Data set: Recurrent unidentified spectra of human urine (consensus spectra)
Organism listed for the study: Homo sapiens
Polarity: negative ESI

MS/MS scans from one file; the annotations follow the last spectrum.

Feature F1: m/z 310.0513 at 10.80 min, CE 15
s (above 20% of base peak): 198.0231 [C8H8NO3S-] 310.0508 [C12H12N3O5S- precursor]
Feature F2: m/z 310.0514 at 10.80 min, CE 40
s (above 20% of base peak): 134.0611 [C8H8NO-] 198.0231 [C8H8NO3S-]
m (5-20%): 150.0560 [C8H8NO2-]
w (below 5%): 92.0505
Feature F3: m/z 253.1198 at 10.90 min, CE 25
s (above 20% of base peak): 94.0296 [C5H4NO-] 124.0401 [C6H6NO2-] 223.1088 [C11H15N2O3- (loss of CH2O)] 253.1195 [C12H17N2O4- precursor]
m (5-20%): 128.0714 [C6H10NO2-]
Feature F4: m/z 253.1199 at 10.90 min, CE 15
s (above 20% of base peak): 253.1196 [C12H17N2O4- precursor]
m (5-20%): 124.0403 [C6H6NO2-]
w (below 5%): 94.0296 [C5H4NO-] 128.0716 [C6H10NO2-] 193.0483 223.1089 [C11H15N2O3- (loss of CH2O)]
Feature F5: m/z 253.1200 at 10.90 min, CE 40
s (above 20% of base peak): 94.0297 [C5H4NO-] 124.0403 [C6H6NO2-]
w (below 5%): 66.0348 [C4H4N-] 128.0716
Feature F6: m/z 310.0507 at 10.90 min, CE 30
s (above 20% of base peak): 134.0607 [C8H8NO-] 198.0227 [C8H8NO3S-]
w (below 5%): 150.0556 [C8H8NO2-] 199.0263
Feature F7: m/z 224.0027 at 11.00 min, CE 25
s (above 20% of base peak): 144.0455 [C9H6NO- (loss of SO3)]
w (below 5%): 94.0298 [C5H4NO-]
Feature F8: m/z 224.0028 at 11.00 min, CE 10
s (above 20% of base peak): 144.0454 [C9H6NO- (loss of SO3)] 224.0024 [C9H6NO4S- precursor]
m (5-20%): 178.0510
w (below 5%): 180.0666
Feature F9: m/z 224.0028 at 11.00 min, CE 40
s (above 20% of base peak): 144.0454 [C9H6NO- (loss of SO3)]
w (below 5%): 94.0297
Feature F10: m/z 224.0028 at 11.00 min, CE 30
s (above 20% of base peak): 144.0454 [C9H6NO- (loss of SO3)]
Feature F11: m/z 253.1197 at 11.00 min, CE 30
s (above 20% of base peak): 94.0295 [C5H4NO-] 124.0401 [C6H6NO2-] 253.1195 [C12H17N2O4- precursor]
m (5-20%): 128.0714 [C6H10NO2-] 223.1088 [C11H15N2O3- (loss of CH2O)]
Feature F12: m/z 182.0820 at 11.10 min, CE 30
s (above 20% of base peak): 114.0920 136.0763 [C8H10NO- (loss of CH2O2)] 138.0921 [C8H12NO- (loss of CO2)] 182.0820 [C9H12NO3- precursor]
m (5-20%): 59.0134 [C2H3O2-] 71.0134 [C3H3O2-] 74.0243 [C2H4NO2-] 83.0610 92.9935 94.9166 101.0240 [C4H5O3- (loss of C5H7N)] 115.0952 121.0290 [C7H5O2- (loss of C2H7NO)] 137.0605 [C8H9O2- (loss of CH3NO)] 139.0760 [C8H11O2- (loss of HNCO)] 144.8712 146.8682 153.9964
w (below 5%): 89.0240 [C3H5O3- (loss of C6H7N)] 119.0496 124.0161 136.9832 139.0953 140.0172 143.8647 164.0714
Feature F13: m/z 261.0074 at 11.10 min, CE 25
s (above 20% of base peak): 121.0288 [C7H5O2-] 181.0501 [C9H9O4- (loss of SO3)] 199.0065 [C8H7O4S- (loss of CH2O3)] 200.9858 [C7H5O5S- (loss of C2H4O2)] 261.0071 [C9H9O7S- precursor]
m (5-20%): 119.0496 [C8H7O-] 200.0100
w (below 5%): 182.0532 193.0478 216.9718
Feature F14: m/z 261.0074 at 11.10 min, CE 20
s (above 20% of base peak): 181.0501 [C9H9O4- (loss of SO3)] 199.0065 [C8H7O4S- (loss of CH2O3)] 200.9858 [C7H5O5S- (loss of C2H4O2)] 261.0071 [C9H9O7S- precursor]
m (5-20%): 121.0288 [C7H5O2-] 193.0477
w (below 5%): 119.0495 [C8H7O-] 128.0347 133.0321 200.0100 201.9893 216.9719
Feature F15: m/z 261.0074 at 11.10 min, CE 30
s (above 20% of base peak): 119.0496 [C8H7O-] 121.0288 [C7H5O2-] 181.0501 [C9H9O4- (loss of SO3)] 199.0066 [C8H7O4S- (loss of CH2O3)] 200.9858 [C7H5O5S- (loss of C2H4O2)] 261.0072 [C9H9O7S- precursor]
m (5-20%): 59.0131 [C2H3O2-] 122.0322 200.0101
w (below 5%): 79.9567 167.0683 182.0532
Feature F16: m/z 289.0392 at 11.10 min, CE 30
s (above 20% of base peak): 209.0819 [C11H13O4- (loss of SO3)] 289.0390 [C11H13O7S- precursor]
m (5-20%): 79.9572 191.0713 [C11H11O3- (loss of H2O4S)]
w (below 5%): 151.0399 [C8H7O3-] 153.0920 165.0920 [C10H13O2-] 194.0583 225.0769
Feature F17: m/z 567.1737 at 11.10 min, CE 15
s (above 20% of base peak): 283.0826 [C13H15O7-]
w (below 5%): 113.0243
Feature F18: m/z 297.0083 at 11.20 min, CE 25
s (above 20% of base peak): 217.0507 [C12H9O4- (loss of SO3)]
m (5-20%): 253.1448 297.0077 [C12H9O7S- precursor]
Feature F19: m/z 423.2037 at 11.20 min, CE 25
s (above 20% of base peak): 347.1866 [C20H27O5- (loss of C2H4O3)]
w (below 5%): 113.0243 [C5H5O3-] 223.9419
Feature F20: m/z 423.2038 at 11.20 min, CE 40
s (above 20% of base peak): 205.0871 [C12H13O3-] 313.1449 [C19H21O4-] 347.1867 [C20H27O5- (loss of C2H4O3)]
m (5-20%): 113.0243 [C5H5O3-] 125.0607 [C7H9O2-] 156.8948 187.0765 [C12H11O2-] 198.9661 226.9611 331.1554 [C19H23O5- (loss of C3H8O3)]
w (below 5%): 85.0294 [C4H5O2-] 116.9285 223.9420 298.1214 314.9775 329.1762 359.1869

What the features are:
F1 (310.0513): Ion C12H12N3O5S-, likely [M-H]- of C12H13N3O5S; structure open. Class: Benzene and substituted derivatives. (p = 0.98).
Chance of each structure for C12H13N3O5S [M-H]-: N4-acetyl-5-hydroxysulfamethoxazole*, CC(=O)Nc1ccc(S(=O)(=O)Nc2cc(CO)on2)cc1 0.49; N-[4-(3,5-dioxopiperazin-1-yl)sulfonylphenyl]acetamide, CC(=O)Nc1ccc(S(=O)(=O)N2CC(=O)NC(=O)C2)cc1 0.19; COc1cc(NS(=O)(=O)c2ccc(NC(C)=O)cc2)no1 (in silico) 0.03; something else 0.29
F2 (310.0514): Ion C12H12N3O5S-, likely [M-H]- of C12H13N3O5S; structure open. (p = 0.99).
Chance of each structure for C12H13N3O5S [M-H]-: N4-acetyl-5-hydroxysulfamethoxazole*, CC(=O)Nc1ccc(S(=O)(=O)Nc2cc(CO)on2)cc1 0.36; COc1cc(NS(=O)(=O)c2ccc(NC(C)=O)cc2)no1 (in silico) 0.03; something else 0.61
F3 (253.1198): Ion C12H17N2O4-, likely [M-H]- of C12H18N2O4; structure open. (p = 1.00).
Chance of each structure for C12H18N2O4 [M-H]-: pyrraline, NC(CCCCn1c(C=O)ccc1CO)C(=O)O 0.23; Pyridosine, Cc1cc(=O)c(O)cn1CCCCC(N)C(=O)O 0.06; NC(CCCC[n+]1cc([O-])cc(CO)c1)C(=O)O 0.03; CCCCC(Nn1c(C=O)ccc1CO)C(=O)O 0.03; something else 0.65
F4 (253.1199): Ion C12H17N2O4-, likely [M-H]- of C12H18N2O4; structure open. (p = 0.99).
Chance of each structure for C12H18N2O4 [M-H]-: pyrraline, NC(CCCCn1c(C=O)ccc1CO)C(=O)O 0.23; Pyridosine, Cc1cc(=O)c(O)cn1CCCCC(N)C(=O)O 0.06; NC(CCCC[n+]1cc([O-])cc(CO)c1)C(=O)O 0.03; CCCCC(Nn1c(C=O)ccc1CO)C(=O)O 0.03; something else 0.65
F5 (253.1200): Ion C12H17N2O4-, likely [M-H]- of C12H18N2O4; structure open.
Chance of each structure for C12H18N2O4 [M-H]-: pyrraline, NC(CCCCn1c(C=O)ccc1CO)C(=O)O 0.23; Pyridosine, Cc1cc(=O)c(O)cn1CCCCC(N)C(=O)O 0.06; NC(CCCC[n+]1cc([O-])cc(CO)c1)C(=O)O 0.03; CCCCC(Nn1c(C=O)ccc1CO)C(=O)O 0.03; something else 0.65
F6 (310.0507): Ion C12H12N3O5S-, likely [M-H]- of C12H13N3O5S; structure open. (p = 0.99).
Chance of each structure for C12H13N3O5S [M-H]-: N4-acetyl-5-hydroxysulfamethoxazole*, CC(=O)Nc1ccc(S(=O)(=O)Nc2cc(CO)on2)cc1 0.36; COc1cc(NS(=O)(=O)c2ccc(NC(C)=O)cc2)no1 (in silico) 0.03; something else 0.61
F7 (224.0027): Ion C9H6NO4S-, likely [M-H]- of C9H7NO4S; structure open.
Chance of each structure for C9H7NO4S [M-H]-: 8-hydroxyquinoline-5-sulfonic acid, O=S(=O)(O)c1ccc(O)c2ncccc12 0.13; something else 0.87
F8 (224.0028): Ion C9H6NO4S-, likely [M-H]- of C9H7NO4S; structure open.
Chance of each structure for C9H7NO4S [M-H]-: 8-hydroxyquinoline-5-sulfonic acid, O=S(=O)(O)c1ccc(O)c2ncccc12 0.13; something else 0.87
F9 (224.0028): Ion C9H6NO4S-, likely [M-H]- of C9H7NO4S; structure open.
Chance of each structure for C9H7NO4S [M-H]-: 8-hydroxyquinoline-5-sulfonic acid, O=S(=O)(O)c1ccc(O)c2ncccc12 0.13; something else 0.87
F10 (224.0028): Ion C9H6NO4S-, likely [M-H]- of C9H7NO4S; structure open.
Chance of each structure for C9H7NO4S [M-H]-: 8-hydroxyquinoline-5-sulfonic acid, O=S(=O)(O)c1ccc(O)c2ncccc12 0.13; something else 0.87
F11 (253.1197): The ion is C12H17N2O4-.
F12 (182.0820): The ion is C9H12NO3-. (p = 0.92)
F13 (261.0074): The ion is C9H9O7S-.
F14 (261.0074): The ion is C9H9O7S-. (p = 1.00)
F15 (261.0074): The ion is C9H9O7S-.
F16 (289.0392): Ion C11H13O7S-, likely [M-H]- of C11H14O7S; structure open. (p = 0.97)
F17 (567.1737): The ion is C26H31O14-.
F18 (297.0083): Ion C12H9O7S-, likely [M-H]- of C12H10O7S; structure open.
F19 (423.2037): The ion is C22H31O8-. Class: Steroids and steroid derivatives. (p = 0.94)
F20 (423.2038): The ion is C22H31O8-.
